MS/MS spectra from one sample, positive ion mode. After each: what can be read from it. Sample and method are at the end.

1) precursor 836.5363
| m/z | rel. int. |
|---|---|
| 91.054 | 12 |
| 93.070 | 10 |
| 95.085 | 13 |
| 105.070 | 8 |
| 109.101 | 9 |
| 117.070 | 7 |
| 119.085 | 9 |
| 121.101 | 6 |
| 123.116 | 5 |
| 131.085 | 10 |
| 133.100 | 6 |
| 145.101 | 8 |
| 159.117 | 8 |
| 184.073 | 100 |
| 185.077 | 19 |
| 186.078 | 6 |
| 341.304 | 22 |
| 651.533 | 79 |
PS 40:6, C46H78NO10P, [M+H]+; phosphatidylserine by its class-specific fragments. RT 52.0 min.
Assigned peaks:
91.054 C7H7+
93.070 C7H9+
95.085 C7H11+
105.070 C8H9+
109.101 C8H13+
117.070 C9H9+
119.085 C9H11+
121.101 C9H13+
123.116 C9H15+
131.085 C10H11+
133.100 C10H13+
145.101 C11H13+
159.117 C12H15+
341.304 C21H41O3+

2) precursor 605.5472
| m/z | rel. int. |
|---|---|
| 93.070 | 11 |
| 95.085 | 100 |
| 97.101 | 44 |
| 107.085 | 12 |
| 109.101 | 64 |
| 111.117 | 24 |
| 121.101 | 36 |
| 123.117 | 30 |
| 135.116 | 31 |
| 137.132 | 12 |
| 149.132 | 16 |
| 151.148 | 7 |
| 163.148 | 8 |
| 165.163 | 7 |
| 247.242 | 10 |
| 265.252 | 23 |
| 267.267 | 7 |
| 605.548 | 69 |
C39H73O4+; most likely C39H74O5 as [M+H-H2O]+. No structure assigned. Class: Glycerolipids. (p = 0.95). RT 52.7 min.
Assigned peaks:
93.070 C7H9+
95.085 C7H11+
97.101 C7H13+
107.085 C8H11+
109.101 C8H13+
111.117 C8H15+
121.101 C9H13+
123.117 C9H15+
135.116 C10H15+
137.132 C10H17+
149.132 C11H17+
151.148 C11H19+
163.148 C12H19+
165.163 C12H21+
247.242 C18H31+
265.252 C18H33O+
267.267 C18H35O+
605.548 precursor

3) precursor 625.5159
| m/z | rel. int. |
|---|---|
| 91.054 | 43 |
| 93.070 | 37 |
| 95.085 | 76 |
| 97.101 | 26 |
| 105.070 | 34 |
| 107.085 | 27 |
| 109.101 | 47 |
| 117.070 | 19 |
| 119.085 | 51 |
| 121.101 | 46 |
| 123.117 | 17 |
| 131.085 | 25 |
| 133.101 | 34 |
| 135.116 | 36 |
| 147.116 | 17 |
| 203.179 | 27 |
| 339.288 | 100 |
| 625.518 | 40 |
C41H69O4+; most likely C41H70O5 as [M+H-H2O]+. No structure assigned. Class: Glycerolipids. (p = 0.98). RT 53.0 min.
Assigned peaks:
91.054 C7H7+
93.070 C7H9+
95.085 C7H11+
97.101 C7H13+
105.070 C8H9+
107.085 C8H11+
109.101 C8H13+
117.070 C9H9+
119.085 C9H11+
121.101 C9H13+
123.117 C9H15+
131.085 C10H11+
133.101 C10H13+
135.116 C10H15+
147.116 C11H15+
203.179 C15H23+
339.288 C21H39O3+
625.518 precursor

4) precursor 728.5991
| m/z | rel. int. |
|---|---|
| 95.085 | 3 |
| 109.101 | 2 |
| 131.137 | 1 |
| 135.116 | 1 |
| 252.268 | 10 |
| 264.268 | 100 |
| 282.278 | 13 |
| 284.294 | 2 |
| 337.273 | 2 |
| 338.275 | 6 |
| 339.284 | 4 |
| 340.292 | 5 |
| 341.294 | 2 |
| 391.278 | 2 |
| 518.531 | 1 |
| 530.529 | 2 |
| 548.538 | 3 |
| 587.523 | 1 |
Lipid: HexCer 18:1;O2/18:0 (C42H81NO8, [M+H]+). Double-bond positions are not determined. RT 55.3 min.
Assigned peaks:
252.268 C17H34N+
264.268 C18H34N+
282.278 C18H36NO+

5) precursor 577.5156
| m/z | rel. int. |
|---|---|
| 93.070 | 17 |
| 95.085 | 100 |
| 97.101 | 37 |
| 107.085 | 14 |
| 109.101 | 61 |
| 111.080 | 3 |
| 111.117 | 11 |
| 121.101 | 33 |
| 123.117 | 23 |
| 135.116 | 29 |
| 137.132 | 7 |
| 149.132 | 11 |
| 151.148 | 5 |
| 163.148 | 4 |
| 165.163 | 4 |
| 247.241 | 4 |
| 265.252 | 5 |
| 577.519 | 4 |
Ion formula C37H69O4+; adduct and structure open. Class: Glycerolipids. (p = 1.00). RT 55.3 min.
Assigned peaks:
93.070 C7H9+
95.085 C7H11+
97.101 C7H13+
107.085 C8H11+
109.101 C8H13+
111.117 C8H15+
121.101 C9H13+
123.117 C9H15+
135.116 C10H15+
137.132 C10H17+
149.132 C11H17+
151.148 C11H19+
163.148 C12H19+
265.252 C18H33O+
577.519 precursor

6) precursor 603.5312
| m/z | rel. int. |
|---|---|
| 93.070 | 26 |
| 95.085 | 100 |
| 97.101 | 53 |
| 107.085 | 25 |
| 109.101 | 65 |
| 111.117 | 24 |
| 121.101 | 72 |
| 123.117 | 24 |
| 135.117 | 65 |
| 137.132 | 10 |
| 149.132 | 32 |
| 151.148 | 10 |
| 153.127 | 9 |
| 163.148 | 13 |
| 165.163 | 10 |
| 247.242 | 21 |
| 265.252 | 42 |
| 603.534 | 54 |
Ion formula C39H71O4+; adduct and structure open. Class: Glycerolipids. (p = 1.00). RT 55.8 min.
Assigned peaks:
93.070 C7H9+
95.085 C7H11+
97.101 C7H13+
107.085 C8H11+
109.101 C8H13+
111.117 C8H15+
121.101 C9H13+
123.117 C9H15+
135.117 C10H15+
137.132 C10H17+
149.132 C11H17+
151.148 C11H19+
153.127 C10H17O+
163.148 C12H19+
165.163 C12H21+
247.242 C18H31+
265.252 C18H33O+
603.534 precursor

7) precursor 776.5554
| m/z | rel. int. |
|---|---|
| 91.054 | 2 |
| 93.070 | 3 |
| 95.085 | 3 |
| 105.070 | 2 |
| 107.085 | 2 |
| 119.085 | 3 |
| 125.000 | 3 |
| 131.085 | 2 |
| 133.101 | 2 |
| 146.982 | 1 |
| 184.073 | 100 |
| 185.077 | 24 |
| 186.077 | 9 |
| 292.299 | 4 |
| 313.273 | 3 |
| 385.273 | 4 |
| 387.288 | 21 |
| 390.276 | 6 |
Ion formula C45H79NO7P+; adduct and structure open. Class: Glycerophospholipids. (p = 0.95). RT 56.4 min.
Assigned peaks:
184.073 C5H15NO4P+
387.288 C25H39O3+
390.276 C20H41NO4P+

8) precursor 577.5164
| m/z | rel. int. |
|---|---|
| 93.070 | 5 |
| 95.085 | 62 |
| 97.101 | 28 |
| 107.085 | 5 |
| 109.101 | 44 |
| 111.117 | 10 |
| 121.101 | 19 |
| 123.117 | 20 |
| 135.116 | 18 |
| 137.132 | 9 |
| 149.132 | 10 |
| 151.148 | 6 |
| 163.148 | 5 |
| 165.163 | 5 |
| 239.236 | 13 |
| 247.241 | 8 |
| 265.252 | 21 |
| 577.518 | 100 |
Ion formula C37H69O4+; adduct and structure open. Class: Glycerolipids. (p = 1.00). RT 56.6 min.
Assigned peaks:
93.070 C7H9+
95.085 C7H11+
97.101 C7H13+
107.085 C8H11+
109.101 C8H13+
111.117 C8H15+
121.101 C9H13+
123.117 C9H15+
135.116 C10H15+
137.132 C10H17+
149.132 C11H17+
151.148 C11H19+
163.148 C12H19+
165.163 C12H21+
239.236 C16H31O+
247.241 C18H31+
265.252 C18H33O+
577.518 precursor

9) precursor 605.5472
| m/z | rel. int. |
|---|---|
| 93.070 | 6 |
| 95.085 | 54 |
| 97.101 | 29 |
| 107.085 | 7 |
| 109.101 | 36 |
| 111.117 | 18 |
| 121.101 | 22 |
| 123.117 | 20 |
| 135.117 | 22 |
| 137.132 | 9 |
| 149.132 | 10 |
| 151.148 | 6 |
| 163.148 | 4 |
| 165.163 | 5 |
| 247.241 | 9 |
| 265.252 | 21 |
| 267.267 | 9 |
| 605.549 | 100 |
C39H73O4+; most likely C39H74O5 as [M+H-H2O]+. No structure assigned. Class: Glycerolipids. (p = 0.95). RT 56.6 min.
Assigned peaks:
93.070 C7H9+
95.085 C7H11+
97.101 C7H13+
107.085 C8H11+
109.101 C8H13+
111.117 C8H15+
121.101 C9H13+
123.117 C9H15+
135.117 C10H15+
137.132 C10H17+
149.132 C11H17+
151.148 C11H19+
163.148 C12H19+
165.163 C12H21+
247.241 C18H31+
265.252 C18H33O+
267.267 C18H35O+
605.549 precursor

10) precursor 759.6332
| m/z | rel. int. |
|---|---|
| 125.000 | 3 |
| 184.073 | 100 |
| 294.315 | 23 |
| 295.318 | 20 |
C43H88N2O6P+; most likely C43H87N2O6P as [M+H]+. No structure assigned. Class: Sphingolipids. (p = 1.00). RT 56.9 min.
Assigned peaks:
184.073 C5H15NO4P+
294.315 C20H40N+

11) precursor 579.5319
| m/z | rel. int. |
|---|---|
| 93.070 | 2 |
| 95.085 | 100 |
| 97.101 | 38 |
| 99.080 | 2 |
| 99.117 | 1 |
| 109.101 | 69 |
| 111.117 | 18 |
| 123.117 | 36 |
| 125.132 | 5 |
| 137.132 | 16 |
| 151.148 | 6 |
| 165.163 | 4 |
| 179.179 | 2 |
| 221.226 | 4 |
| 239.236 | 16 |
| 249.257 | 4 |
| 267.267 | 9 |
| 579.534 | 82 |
Ion formula C37H71O4+; adduct and structure open. Class: Glycerolipids. (p = 1.00). RT 57.8 min.
Assigned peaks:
95.085 C7H11+
97.101 C7H13+
109.101 C8H13+
111.117 C8H15+
123.117 C9H15+
125.132 C9H17+
137.132 C10H17+
151.148 C11H19+
165.163 C12H21+
239.236 C16H31O+
267.267 C18H35O+
579.534 precursor

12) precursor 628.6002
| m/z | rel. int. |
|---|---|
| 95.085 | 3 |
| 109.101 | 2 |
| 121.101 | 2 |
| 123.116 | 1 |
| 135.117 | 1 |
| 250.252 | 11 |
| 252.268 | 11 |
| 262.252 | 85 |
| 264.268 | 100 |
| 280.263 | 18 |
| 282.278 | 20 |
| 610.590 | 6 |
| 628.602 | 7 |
Cer 42:3;O2, C42H79NO3, [M+H-H2O]+; ceramide by its class-specific fragments. RT 58.7 min.
Assigned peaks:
250.252 C17H32N+
252.268 C17H34N+
262.252 C18H32N+
264.268 C18H34N+
280.263 C18H34NO+
282.278 C18H36NO+
610.590 C42H76NO+ (loss of H2O)
628.602 precursor

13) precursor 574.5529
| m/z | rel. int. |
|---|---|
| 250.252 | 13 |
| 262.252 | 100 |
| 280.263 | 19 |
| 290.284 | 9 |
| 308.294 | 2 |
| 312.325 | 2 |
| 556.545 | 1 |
Ion formula C38H72NO2+; adduct and structure open. Class: Fatty Acyls. (p = 1.00). RT 58.9 min.
Assigned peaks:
250.252 C17H32N+
262.252 C18H32N+
280.263 C18H34NO+
290.284 C20H36N+

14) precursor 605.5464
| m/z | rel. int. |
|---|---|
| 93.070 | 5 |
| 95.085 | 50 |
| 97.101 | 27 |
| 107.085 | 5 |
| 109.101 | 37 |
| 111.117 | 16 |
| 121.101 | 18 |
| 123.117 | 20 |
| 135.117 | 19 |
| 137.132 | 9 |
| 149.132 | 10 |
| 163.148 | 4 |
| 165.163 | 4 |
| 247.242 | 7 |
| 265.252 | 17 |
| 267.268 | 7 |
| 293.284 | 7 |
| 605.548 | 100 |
Ion formula C39H73O4+; adduct and structure open. Class: Glycerolipids. (p = 0.96). RT 59.1 min.
Assigned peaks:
93.070 C7H9+
95.085 C7H11+
97.101 C7H13+
107.085 C8H11+
109.101 C8H13+
111.117 C8H15+
121.101 C9H13+
123.117 C9H15+
135.117 C10H15+
137.132 C10H17+
149.132 C11H17+
163.148 C12H19+
165.163 C12H21+
247.242 C18H31+
265.252 C18H33O+
267.268 C18H35O+
293.284 C20H37O+
605.548 precursor

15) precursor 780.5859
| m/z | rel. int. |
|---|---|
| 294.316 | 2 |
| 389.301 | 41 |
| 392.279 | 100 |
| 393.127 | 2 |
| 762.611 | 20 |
Ion formula C45H83NO7P+; adduct and structure open. Class: Glycerophospholipids. (p = 0.92). RT 59.5 min.
Assigned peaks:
392.279 C23H38NO4+

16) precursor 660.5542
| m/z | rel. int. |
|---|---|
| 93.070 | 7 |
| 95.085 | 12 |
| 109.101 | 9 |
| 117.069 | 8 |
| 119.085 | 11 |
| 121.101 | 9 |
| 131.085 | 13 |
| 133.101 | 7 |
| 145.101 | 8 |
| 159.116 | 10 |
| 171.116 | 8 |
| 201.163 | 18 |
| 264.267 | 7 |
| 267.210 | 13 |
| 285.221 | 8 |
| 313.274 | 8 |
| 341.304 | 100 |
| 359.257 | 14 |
C41H74NO5+; most likely C41H70O5 as [M+NH4]+. No structure assigned. Class: Glycerolipids. (p = 0.97). RT 59.6 min.
Assigned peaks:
93.070 C7H9+
95.085 C7H11+
109.101 C8H13+
117.069 C9H9+
119.085 C9H11+
121.101 C9H13+
131.085 C10H11+
133.101 C10H13+
145.101 C11H13+
159.116 C12H15+
171.116 C13H15+
201.163 C15H21+
264.267 C18H34N+
267.210 C20H27+
285.221 C20H29O+
313.274 C19H37O3+
341.304 C21H41O3+
359.257 C23H35O3+

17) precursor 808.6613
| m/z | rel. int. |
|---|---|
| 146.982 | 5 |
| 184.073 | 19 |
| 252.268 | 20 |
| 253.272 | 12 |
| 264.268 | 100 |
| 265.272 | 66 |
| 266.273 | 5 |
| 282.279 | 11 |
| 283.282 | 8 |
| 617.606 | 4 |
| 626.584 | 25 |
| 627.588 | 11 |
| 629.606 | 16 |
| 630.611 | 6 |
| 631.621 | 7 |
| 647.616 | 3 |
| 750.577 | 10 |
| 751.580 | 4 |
HexCer 18:1;O2/24:2, C48H89NO8, [M+H]+; hexosylceramide by its class-specific fragments. RT 60.0 min.
Assigned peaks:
252.268 C17H34N+
264.268 C18H34N+
282.279 C18H36NO+
626.584 C42H76NO2+ (loss of C6H14O6)
629.606 C39H81O5+ (loss of C9H9NO3)

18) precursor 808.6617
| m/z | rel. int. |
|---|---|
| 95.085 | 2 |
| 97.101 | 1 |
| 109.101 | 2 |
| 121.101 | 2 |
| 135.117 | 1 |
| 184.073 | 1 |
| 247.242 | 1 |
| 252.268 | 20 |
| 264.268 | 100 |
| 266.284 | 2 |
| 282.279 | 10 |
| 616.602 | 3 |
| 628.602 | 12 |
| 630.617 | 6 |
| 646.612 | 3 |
[M+H]+ of HexCer 18:1;O2/24:2, C48H89NO8 (rule-based lipid annotation). RT 60.0 min.
Assigned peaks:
252.268 C17H34N+
264.268 C18H34N+
282.279 C18H36NO+
628.602 C42H78NO2+ (loss of C6H12O6)
630.617 C42H80NO2+ (loss of C6H10O6)

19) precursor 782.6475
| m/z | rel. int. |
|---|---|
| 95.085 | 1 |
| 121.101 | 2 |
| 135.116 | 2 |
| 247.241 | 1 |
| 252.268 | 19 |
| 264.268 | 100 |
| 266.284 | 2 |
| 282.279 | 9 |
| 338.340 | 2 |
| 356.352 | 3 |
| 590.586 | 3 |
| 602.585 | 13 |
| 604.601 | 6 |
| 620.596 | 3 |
[M+H]+ of HexCer 18:1;O2/22:1, C46H87NO8 (rule-based lipid annotation). Double-bond positions are not determined. RT 60.2 min.
Assigned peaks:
252.268 C17H34N+
264.268 C18H34N+
282.279 C18H36NO+
602.585 C40H76NO2+ (loss of C6H12O6)
604.601 C40H78NO2+ (loss of C6H10O6)

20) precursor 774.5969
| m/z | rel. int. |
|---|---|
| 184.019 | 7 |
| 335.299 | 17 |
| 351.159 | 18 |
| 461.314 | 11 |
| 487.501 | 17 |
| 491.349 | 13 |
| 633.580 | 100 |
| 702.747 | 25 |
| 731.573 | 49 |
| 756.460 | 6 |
Level 3: PE 38:1 | C43H84NO8P | [M+H]+. RT 60.5 min.
Assigned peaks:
491.349 C26H52O6P+
633.580 C41H77O4+ (loss of C2H8NO4P)

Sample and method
Organism or sample type: Mus musculus
MS platform: LTQ Orbitrap Velos
This injection: extract: MPLEx chloroform/methanol, lipid phase; material: brain cortex; method: LC-MS/MS lipidomics, positive mode, C18 150 mm; time: 6 days; strain: C57BL/6J; treatment: wild-type West Nile virus
Data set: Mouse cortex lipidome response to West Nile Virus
